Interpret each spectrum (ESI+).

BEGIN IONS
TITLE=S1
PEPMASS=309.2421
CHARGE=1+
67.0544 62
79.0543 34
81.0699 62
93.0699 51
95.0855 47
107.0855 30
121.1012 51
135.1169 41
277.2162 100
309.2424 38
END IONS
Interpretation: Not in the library, but it fragments like FA 18:3;O offset by +14.0157 = +CH2. That gives C19H32O3 ([M+H]+). Likely change: one more CH2 (methylated form or homolog). Treat the relationship as a lead only. Eluted at 186 s.
Fragment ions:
  67.0544 = C5H7+
  79.0543 = C6H7+
  81.0699 = C6H9+
  93.0699 = C7H9+
  95.0855 = C7H11+
  107.0855 = C8H11+
  121.1012 = C9H13+
  135.1169 = C10H15+
  277.2162 = C18H29O2+ (CH4O lost)
  309.2424 = C19H33O3+ precursor

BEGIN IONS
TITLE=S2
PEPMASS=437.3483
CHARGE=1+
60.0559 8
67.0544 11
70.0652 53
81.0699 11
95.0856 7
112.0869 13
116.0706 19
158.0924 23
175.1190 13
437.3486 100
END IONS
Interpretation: Ion C24H45N4O3+, likely [M+H]+ of C24H44N4O3; structure open. Class: Carboxylic acids and derivatives. Eluted at 182 s.
Fragment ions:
  67.0544 = C5H7+
  70.0652 = C4H8N+
  81.0699 = C6H9+
  95.0856 = C7H11+
  112.0869 = C5H10N3+
  116.0706 = C5H10NO2+
  158.0924 = C6H12N3O2+
  175.1190 = C6H15N4O2+
  437.3486 = C24H45N4O3+ precursor

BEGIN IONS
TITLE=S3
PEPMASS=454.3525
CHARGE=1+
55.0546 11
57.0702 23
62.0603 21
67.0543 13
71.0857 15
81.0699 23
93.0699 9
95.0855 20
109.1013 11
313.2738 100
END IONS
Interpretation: Best ion formula, uncertain: C26H48NO5+. Eluted at 181 s.
Fragment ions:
  55.0546 = C4H7+
  57.0702 = C4H9+
  62.0603 = C2H8NO+
  67.0543 = C5H7+
  71.0857 = C5H11+
  81.0699 = C6H9+
  93.0699 = C7H9+
  95.0855 = C7H11+
  109.1013 = C8H13+
  313.2738 = C19H37O3+

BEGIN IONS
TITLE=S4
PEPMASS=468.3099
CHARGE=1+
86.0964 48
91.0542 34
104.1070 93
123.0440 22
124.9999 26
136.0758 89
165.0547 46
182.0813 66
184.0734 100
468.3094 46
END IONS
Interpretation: Ion C29H42NO4+; neutral C29H41NO4, RDBE 10; structure open. Eluted at 185 s.
Fragment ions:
  86.0964 = C5H12N+
  91.0542 = C7H7+
  104.1070 = C5H14NO+
  123.0440 = C7H7O2+
  136.0758 = C8H10NO+
  165.0547 = C9H9O3+
  182.0813 = C9H12NO3+
  184.0734 = C9H12O4+•
  468.3094 = C29H42NO4+ precursor

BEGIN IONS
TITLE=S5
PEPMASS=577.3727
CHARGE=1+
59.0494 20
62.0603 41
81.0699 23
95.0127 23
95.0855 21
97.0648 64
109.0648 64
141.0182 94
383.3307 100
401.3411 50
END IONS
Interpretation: Ion C33H53O8+, likely [M+H]+ of C33H52O8; structure open. Class: Steroids and steroid derivatives. Eluted at 185 s.
Fragment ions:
  59.0494 = C3H7O+
  81.0699 = C6H9+
  95.0127 = C5H3O2+
  95.0855 = C7H11+
  97.0648 = C6H9O+
  109.0648 = C7H9O+
  141.0182 = C6H5O4+
  383.3307 = C27H43O+
  401.3411 = C27H45O2+

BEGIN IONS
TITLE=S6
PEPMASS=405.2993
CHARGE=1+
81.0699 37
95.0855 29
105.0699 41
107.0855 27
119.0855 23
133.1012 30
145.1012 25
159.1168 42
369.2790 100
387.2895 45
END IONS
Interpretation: [M+H]+ of C25H40O4; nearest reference C12CCC3(C)C(C(C)CCC(=O)OC)CCC3C1CC(=O)C1CC(O)CCC12C, or a close isomer. Compound class: Lipids and lipid-like molecules > Steroids and steroid derivatives. Eluted at 183 s.
Fragment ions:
  81.0699 = C6H9+
  95.0855 = C7H11+
  105.0699 = C8H9+
  107.0855 = C8H11+
  119.0855 = C9H11+
  133.1012 = C10H13+
  145.1012 = C11H13+
  159.1168 = C12H15+
  369.2790 = C25H37O2+ (2 H2O lost)
  387.2895 = C25H39O3+ (H2O lost)

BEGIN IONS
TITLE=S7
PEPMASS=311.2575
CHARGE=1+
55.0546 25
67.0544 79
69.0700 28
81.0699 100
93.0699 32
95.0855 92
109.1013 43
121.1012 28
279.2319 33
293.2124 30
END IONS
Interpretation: Ion formula C19H35O3+; adduct and structure open. Class: Fatty Acyls. Eluted at 183 s.
Fragment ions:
  55.0546 = C4H7+
  67.0544 = C5H7+
  69.0700 = C5H9+
  81.0699 = C6H9+
  93.0699 = C7H9+
  95.0855 = C7H11+
  109.1013 = C8H13+
  121.1012 = C9H13+
  279.2319 = C18H31O2+ (CH4O lost)

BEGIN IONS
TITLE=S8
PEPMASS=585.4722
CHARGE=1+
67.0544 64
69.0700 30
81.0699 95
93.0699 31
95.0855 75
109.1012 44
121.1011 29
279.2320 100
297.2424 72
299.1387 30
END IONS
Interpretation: Ion C34H65O7+; neutral C34H64O7, RDBE 3; structure open. Eluted at 184 s.
Fragment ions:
  67.0544 = C5H7+
  69.0700 = C5H9+
  81.0699 = C6H9+
  93.0699 = C7H9+
  95.0855 = C7H11+
  109.1012 = C8H13+
  121.1011 = C9H13+
  279.2320 = C18H31O2+
  297.2424 = C18H33O3+

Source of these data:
Organism: Mus musculus
Instrument: Q Exactive
Method: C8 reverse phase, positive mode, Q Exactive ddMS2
Treatment: Trypanosoma cruzi infection
Time: 89 days post infection
Material: small intestine contents
Data set: Mice GIMap Small-Intestine Positive
